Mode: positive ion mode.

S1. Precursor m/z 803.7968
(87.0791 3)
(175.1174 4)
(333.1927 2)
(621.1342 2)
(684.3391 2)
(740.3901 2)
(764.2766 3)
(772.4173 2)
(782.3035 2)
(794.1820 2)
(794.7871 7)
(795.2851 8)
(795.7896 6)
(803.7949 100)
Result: No confident match or formula.

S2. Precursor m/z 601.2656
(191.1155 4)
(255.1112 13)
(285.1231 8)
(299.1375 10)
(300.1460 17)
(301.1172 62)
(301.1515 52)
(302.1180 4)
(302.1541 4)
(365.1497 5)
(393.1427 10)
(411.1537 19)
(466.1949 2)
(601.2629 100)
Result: Ion C33H37N4O7+, likely [M+H]+ of C33H36N4O7; structure open. Likely class: Tetrapyrroles and derivatives. Confidence 0.93.
Fragment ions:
255.1112 = C15H15N2O2+
285.1231 = C16H17N2O3+
299.1375 = C17H19N2O3+
300.1460 = C17H20N2O3+•
301.1172 = C16H17N2O4+
365.1497 = C21H21N2O4+
393.1427 = C22H21N2O5+
411.1537 = C22H23N2O6+
601.2629 = C33H37N4O7+ precursor

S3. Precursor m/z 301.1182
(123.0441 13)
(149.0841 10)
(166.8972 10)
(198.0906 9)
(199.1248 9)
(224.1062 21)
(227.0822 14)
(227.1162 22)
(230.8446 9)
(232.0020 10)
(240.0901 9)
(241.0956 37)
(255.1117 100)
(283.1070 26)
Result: The ion is C16H17N2O4+. Confidence 0.98.
Fragment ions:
123.0441 = C7H7O2+
149.0841 = C9H11NO+•
198.0906 = C13H12NO+
224.1062 = C15H14NO+ (CH3NO3 lost)
227.1162 = C14H15N2O+ (C2H2O3 lost)
241.0956 = C14H13N2O2+ (C2H4O2 lost)
255.1117 = C15H15N2O2+ (CH2O2 lost)
283.1070 = C16H15N2O3+ (H2O lost)

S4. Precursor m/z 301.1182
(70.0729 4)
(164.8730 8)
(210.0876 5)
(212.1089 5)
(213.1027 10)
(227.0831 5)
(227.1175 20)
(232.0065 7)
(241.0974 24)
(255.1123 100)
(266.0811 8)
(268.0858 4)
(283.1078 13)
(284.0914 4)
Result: Ion C16H17N2O4+, likely [M+H]+ of C16H16N2O4; structure open. Confidence 0.81.
Fragment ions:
213.1027 = C13H13N2O+ (C3H4O3 lost)
227.1175 = C14H15N2O+ (C2H2O3 lost)
241.0974 = C14H13N2O2+ (C2H4O2 lost)
255.1123 = C15H15N2O2+ (CH2O2 lost)
266.0811 = C16H12NO3+ (H2O + NH3 lost)
283.1078 = C16H15N2O3+ (H2O lost)
284.0914 = C16H14NO4+ (NH3 lost)

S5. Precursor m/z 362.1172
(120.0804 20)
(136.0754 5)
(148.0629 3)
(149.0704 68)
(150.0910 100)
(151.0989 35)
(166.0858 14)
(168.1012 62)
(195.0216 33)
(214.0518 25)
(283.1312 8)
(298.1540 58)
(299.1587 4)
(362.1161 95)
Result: [M+H]+ of C17H19N3O4S. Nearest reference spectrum Omeprazole sulfone, COc1ccc2[nH]c(S(=O)(=O)Cc3ncc(C)c(OC)c3C)nc2c1; the fit is partial, so an isomer is as likely. Compound class: Organoheterocyclic compounds > Benzimidazoles. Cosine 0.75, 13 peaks.
Fragment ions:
120.0804 = C8H10N+
136.0754 = C8H10NO+
149.0704 = C8H9N2O+
150.0910 = C9H12NO+
151.0989 = C9H13NO+•
166.0858 = C9H12NO2+
168.1012 = C9H14NO2+
298.1540 = C17H20N3O2+ (O2S lost)
362.1161 = C17H20N3O4S+ precursor

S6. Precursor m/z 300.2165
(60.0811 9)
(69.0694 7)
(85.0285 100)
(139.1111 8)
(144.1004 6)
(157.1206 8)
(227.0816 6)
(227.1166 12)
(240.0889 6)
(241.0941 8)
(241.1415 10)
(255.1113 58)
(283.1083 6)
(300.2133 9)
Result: CAR 9:1, C16H29NO4, [M+H]+; acylcarnitine by its class-specific fragments. Double-bond position and branching are not determined.
Fragment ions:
60.0811 = C3H10N+
69.0694 = C5H9+
85.0285 = C4H5O2+
139.1111 = C9H15O+
300.2133 = C16H30NO4+ precursor

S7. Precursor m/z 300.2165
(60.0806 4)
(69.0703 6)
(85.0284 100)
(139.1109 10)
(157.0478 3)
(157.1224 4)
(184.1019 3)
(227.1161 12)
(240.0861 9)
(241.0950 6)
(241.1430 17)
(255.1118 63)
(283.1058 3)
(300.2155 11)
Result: [M+H]+ of CAR 9:1, C16H29NO4 (rule-based lipid annotation).
Fragment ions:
60.0806 = C3H10N+
69.0703 = C5H9+
85.0284 = C4H5O2+
139.1109 = C9H15O+
157.1224 = C9H17O2+
241.1430 = C13H21O4+ (C3H9N lost)
300.2155 = C16H30NO4+ precursor

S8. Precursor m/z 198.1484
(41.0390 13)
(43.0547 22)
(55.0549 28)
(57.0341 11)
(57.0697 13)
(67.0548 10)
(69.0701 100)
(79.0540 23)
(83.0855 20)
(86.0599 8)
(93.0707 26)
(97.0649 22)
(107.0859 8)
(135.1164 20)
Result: The ion is C11H20NO2+. Confidence 0.99.
Candidates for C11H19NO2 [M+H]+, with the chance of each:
azacyclododecane-2,12-dione, O=C1CCCCCCCCCC(=O)N1, p=0.13
something else, p=0.87
Fragment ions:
41.0390 = C3H5+
43.0547 = C3H7+
55.0549 = C4H7+
57.0341 = C3H5O+
57.0697 = C4H9+
67.0548 = C5H7+
69.0701 = C5H9+
79.0540 = C6H7+
83.0855 = C6H11+
86.0599 = C4H8NO+
97.0649 = C6H9O+
107.0859 = C8H11+ (C3H9NO2 lost)
135.1164 = C10H15+ (CH5NO2 lost)

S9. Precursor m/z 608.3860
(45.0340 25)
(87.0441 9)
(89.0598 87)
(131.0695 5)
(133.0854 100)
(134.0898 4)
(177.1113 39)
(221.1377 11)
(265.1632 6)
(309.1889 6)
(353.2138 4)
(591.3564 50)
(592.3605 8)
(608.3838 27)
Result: C26H54O14, [M+NH4]+: HO-PEG13-OH or an isomer (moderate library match). OCCOCCOCCOCCOCCOCCOCCOCCOCCOCCOCCOCCOCCO.
Fragment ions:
87.0441 = C4H7O2+
89.0598 = C4H9O2+
133.0854 = C6H13O3+
177.1113 = C8H17O4+
221.1377 = C10H21O5+
265.1632 = C12H25O6+
608.3838 = C26H58NO14+ precursor

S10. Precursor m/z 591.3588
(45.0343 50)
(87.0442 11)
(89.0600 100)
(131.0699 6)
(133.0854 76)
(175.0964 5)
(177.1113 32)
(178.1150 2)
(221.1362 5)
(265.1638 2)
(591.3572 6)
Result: C26H54O14, seen as [M+H]+; assigned to HO-PEG13-OH, OCCOCCOCCOCCOCCOCCOCCOCCOCCOCCOCCOCCOCCO. Likely class: Organooxygen compounds. Confidence 0.94.
Candidates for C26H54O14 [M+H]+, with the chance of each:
HO-PEG13-OH, OCCOCCOCCOCCOCCOCCOCCOCCOCCOCCOCCOCCOCCO, p=0.94
something else, p=0.06
Fragment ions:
45.0343 = C2H5O+
87.0442 = C4H7O2+
89.0600 = C4H9O2+
131.0699 = C6H11O3+
133.0854 = C6H13O3+
175.0964 = C8H15O4+
177.1113 = C8H17O4+
591.3572 = C26H55O14+ precursor

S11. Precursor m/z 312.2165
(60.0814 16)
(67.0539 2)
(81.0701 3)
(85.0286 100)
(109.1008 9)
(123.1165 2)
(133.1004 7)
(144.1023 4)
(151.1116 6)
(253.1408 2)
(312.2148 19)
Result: Lipid: CAR 10:2 (C17H29NO4, [M+H]+).
Fragment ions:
60.0814 = C3H10N+
85.0286 = C4H5O2+
109.1008 = C8H13+
133.1004 = C10H13+
151.1116 = C10H15O+
312.2148 = C17H30NO4+ precursor

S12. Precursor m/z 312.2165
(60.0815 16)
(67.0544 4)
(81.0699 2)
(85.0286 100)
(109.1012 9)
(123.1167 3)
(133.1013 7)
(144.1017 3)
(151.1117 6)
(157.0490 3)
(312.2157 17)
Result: Fragments are those of a acylcarnitine. Mass fits CAR 10:2, C17H29NO4, as [M+H]+.
Fragment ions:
60.0815 = C3H10N+
85.0286 = C4H5O2+
109.1012 = C8H13+
133.1013 = C10H13+
151.1117 = C10H15O+
312.2157 = C17H30NO4+ precursor

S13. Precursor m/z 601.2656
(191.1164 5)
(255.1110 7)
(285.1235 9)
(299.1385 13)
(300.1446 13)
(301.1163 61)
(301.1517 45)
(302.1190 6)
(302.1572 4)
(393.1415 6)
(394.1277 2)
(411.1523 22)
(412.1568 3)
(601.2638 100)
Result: Ion C33H37N4O7+, likely [M+H]+ of C33H36N4O7; structure open. Likely class: Tetrapyrroles and derivatives. Confidence 0.93.
Fragment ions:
255.1110 = C15H15N2O2+
285.1235 = C16H17N2O3+
299.1385 = C17H19N2O3+
300.1446 = C14H22NO6+
301.1163 = C16H17N2O4+
301.1517 = C14H23NO6+•
393.1415 = C17H21N4O7+
411.1523 = C22H23N2O6+
601.2638 = C33H37N4O7+ precursor

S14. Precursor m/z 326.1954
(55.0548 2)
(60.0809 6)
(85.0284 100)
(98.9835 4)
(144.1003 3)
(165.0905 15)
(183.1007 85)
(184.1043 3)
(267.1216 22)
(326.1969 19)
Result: CAR 10:3;O, C17H27NO5, [M+H]+; acylcarnitine by its class-specific fragments. The places of the oxygens and of any double bond are not determined.
Fragment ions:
60.0809 = C3H10N+
85.0284 = C4H5O2+
165.0905 = C10H13O2+
183.1007 = C10H15O3+
267.1216 = C14H19O5+ (C3H9N lost)
326.1969 = C17H28NO5+ precursor

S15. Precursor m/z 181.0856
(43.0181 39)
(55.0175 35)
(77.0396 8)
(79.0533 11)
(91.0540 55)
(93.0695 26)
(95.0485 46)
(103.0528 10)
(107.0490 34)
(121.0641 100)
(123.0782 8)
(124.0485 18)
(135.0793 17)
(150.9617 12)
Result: The ion is C10H13O3+. Confidence 1.00.
Fragment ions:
43.0181 = C2H3O+
55.0175 = C3H3O+
79.0533 = C6H7+
91.0540 = C7H7+ (C3H6O3 lost)
93.0695 = C7H9+ (C3H4O3 lost)
95.0485 = C6H7O+ (C4H6O2 lost)
107.0490 = C7H7O+ (C3H6O2 lost)
121.0641 = C8H9O+ (C2H4O2 lost)
135.0793 = C9H11O+ (CH2O2 lost)

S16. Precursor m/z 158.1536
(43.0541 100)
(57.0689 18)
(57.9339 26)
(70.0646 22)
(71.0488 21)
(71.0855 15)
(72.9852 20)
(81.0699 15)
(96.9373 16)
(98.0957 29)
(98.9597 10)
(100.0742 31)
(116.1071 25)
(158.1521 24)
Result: Ion C9H20NO+, likely [M+H]+ of C9H19NO; structure open. Confidence 0.92.
Fragment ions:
43.0541 = C3H7+
57.0689 = C4H9+
70.0646 = C4H8N+ (C5H12O lost)
71.0488 = C4H7O+ (C5H13N lost)
71.0855 = C5H11+ (C4H9NO lost)
81.0699 = C6H9+ (C3H11NO lost)
98.0957 = C6H12N+ (C3H8O lost)
116.1071 = C6H14NO+ (C3H6 lost)
158.1521 = C9H20NO+ precursor

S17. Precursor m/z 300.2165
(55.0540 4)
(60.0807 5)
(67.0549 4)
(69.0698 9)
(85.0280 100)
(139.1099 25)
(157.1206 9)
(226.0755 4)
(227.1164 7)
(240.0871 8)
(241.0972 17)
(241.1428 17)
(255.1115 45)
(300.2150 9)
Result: Level 3: CAR 9:1 | C16H29NO4 | [M+H]+.
Fragment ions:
60.0807 = C3H10N+
69.0698 = C5H9+
85.0280 = C4H5O2+
241.1428 = C13H21O4+ (C3H9N lost)
300.2150 = C16H30NO4+ precursor

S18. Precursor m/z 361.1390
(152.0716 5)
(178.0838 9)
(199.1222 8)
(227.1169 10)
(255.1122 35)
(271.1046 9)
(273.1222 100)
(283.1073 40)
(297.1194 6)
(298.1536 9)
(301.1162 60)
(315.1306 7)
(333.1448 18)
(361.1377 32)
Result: Ion C18H21N2O6+, likely [M+H]+ of C18H20N2O6; structure open. Confidence 0.96.
Candidates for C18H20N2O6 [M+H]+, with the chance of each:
CC1=C(CCC(=O)O)C(=Cc2[nH]c(C=O)c(C)c2CCC(=O)O)NC1=O (in silico), p=0.09
Cc1c(-c2[nH]c(C=O)c(CCC(=O)O)c2C)[nH]c(C=O)c1CCC(=O)O (in silico), p=0.03
Cc1c(C=O)[nH]c(-c2[nH]c(C=O)c(C)c2CCC(=O)O)c1CCC(=O)O (in silico), p=0.03
something else, p=0.85
Fragment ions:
199.1222 = C13H15N2+
227.1169 = C14H15N2O+
255.1122 = C15H15N2O2+
273.1222 = C15H17N2O3+ (C3H4O3 lost)
283.1073 = C16H15N2O3+ (C2H6O3 lost)
301.1162 = C16H17N2O4+ (C2H4O2 lost)
333.1448 = C17H21N2O5+ (CO lost)
361.1377 = C18H21N2O6+ precursor

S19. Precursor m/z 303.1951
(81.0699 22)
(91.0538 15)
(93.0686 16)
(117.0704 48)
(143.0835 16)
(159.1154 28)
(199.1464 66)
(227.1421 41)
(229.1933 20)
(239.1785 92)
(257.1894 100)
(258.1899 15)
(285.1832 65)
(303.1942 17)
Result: The ion is C19H27O3+. Confidence 1.00.
Fragment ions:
81.0699 = C6H9+
91.0538 = C7H7+
117.0704 = C9H9+
227.1421 = C16H19O+ (C3H8O2 lost)
239.1785 = C18H23+ (CH2O2 + H2O lost)
257.1894 = C18H25O+ (CH2O2 lost)
285.1832 = C19H25O2+ (H2O lost)
303.1942 = C19H27O3+ precursor

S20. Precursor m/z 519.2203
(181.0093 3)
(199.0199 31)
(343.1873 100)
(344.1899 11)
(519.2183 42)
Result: Ion C25H36NaO10+, likely [M+Na]+ of C25H36O10; structure open. Confidence 0.93.
Fragment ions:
199.0199 = C6H8NaO6+
343.1873 = C19H28NaO4+
519.2183 = C25H36NaO10+ precursor

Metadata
Species: Homo sapiens
Acquired on: 6545 Q-TOF LC/MS
Study: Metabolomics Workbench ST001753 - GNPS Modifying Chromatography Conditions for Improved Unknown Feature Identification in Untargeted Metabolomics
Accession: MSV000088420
